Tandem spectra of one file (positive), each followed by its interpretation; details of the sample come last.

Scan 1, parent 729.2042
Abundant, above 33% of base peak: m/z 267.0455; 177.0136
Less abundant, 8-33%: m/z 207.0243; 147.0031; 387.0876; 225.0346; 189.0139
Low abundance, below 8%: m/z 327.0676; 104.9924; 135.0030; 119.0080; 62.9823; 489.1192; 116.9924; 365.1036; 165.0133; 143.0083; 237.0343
Ion C25H46O20PS+; neutral C25H45O20PS, RDBE 4; structure open. Retention 38 s.
Peak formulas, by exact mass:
- 327.0676: C11H20O7PS+
- 267.0455: C9H16O5PS+
- 207.0243: C7H12O3PS+

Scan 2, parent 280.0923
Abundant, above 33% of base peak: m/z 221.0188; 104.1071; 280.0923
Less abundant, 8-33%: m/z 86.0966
[M+Na]+ of C8H20NO6P: Glycero-3-phosphocholine, C[N+](C)(C)CCOP(=O)([O-])OCC(O)CO. Likely class: Glycerophospholipids. Retention 39 s.
Peak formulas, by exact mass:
- 280.0923: C8H20NNaO6P+ precursor
- 221.0188: C5H11NaO6P+
- 104.1071: C5H14NO+ choline
- 86.0966: C5H12N+
Chance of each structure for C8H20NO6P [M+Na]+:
- Glycero-3-phosphocholine, C[N+](C)(C)CCOP(=O)([O-])OCC(O)CO (0.98)
- something else (0.02)

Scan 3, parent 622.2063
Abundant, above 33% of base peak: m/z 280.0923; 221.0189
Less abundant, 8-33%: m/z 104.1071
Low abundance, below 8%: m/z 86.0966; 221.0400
Not annotated. Retention 41 s.

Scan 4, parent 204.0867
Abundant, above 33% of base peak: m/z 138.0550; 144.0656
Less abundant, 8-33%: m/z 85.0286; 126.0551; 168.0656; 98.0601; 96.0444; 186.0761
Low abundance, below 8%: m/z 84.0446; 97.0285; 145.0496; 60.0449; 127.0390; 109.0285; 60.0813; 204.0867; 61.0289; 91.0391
N-acetylglucosamine, C8H15NO6, [M+H-H2O]+, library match (level 2). SMILES CC(O)=NC1C(O)OC(CO)C(O)C1O The isomer N-Acetyl-D-Mannosamine (CC(=O)NC(C=O)C(O)C(O)C(O)CO) fits about as well. Compound class: Organic oxygen compounds / Organooxygen compounds. Retention 44 s.
Peak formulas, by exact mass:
- 204.0867: C8H14NO5+ precursor
- 186.0761: C8H12NO4+
- 168.0656: C8H10NO3+
- 144.0656: C6H10NO3+
- 138.0550: C7H8NO2+
- 127.0390: C6H7O3+
- 126.0551: C6H8NO2+
- 109.0285: C6H5O2+
- 98.0601: C5H8NO+
- 97.0285: C5H5O2+
- 96.0444: C5H6NO+
- 84.0446: C4H6NO+
- 61.0289: C2H5O2+
- 60.0449: C2H6NO+

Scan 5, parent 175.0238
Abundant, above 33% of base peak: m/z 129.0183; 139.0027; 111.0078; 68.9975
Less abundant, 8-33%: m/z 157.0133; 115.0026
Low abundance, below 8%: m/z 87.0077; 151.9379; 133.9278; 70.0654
The ion is C6H7O6+. May be an in-source fragment. Retention 52 s.
Peak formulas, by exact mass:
- 157.0133: C6H5O5+
- 129.0183: C5H5O4+
- 115.0026: C4H3O4+
- 111.0078: C5H3O3+
- 87.0077: C3H3O3+
- 68.9975: C3HO2+

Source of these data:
Mass spectrometer: Q Exactive
Study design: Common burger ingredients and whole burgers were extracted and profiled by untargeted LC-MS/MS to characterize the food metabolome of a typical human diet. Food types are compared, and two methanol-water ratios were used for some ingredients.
This injection: method: reverse phase C18, positive ESI, Q Exactive; material: Cheese; extract: methanol-water 1:1
Dataset: Burger ingredients common human diet
Repository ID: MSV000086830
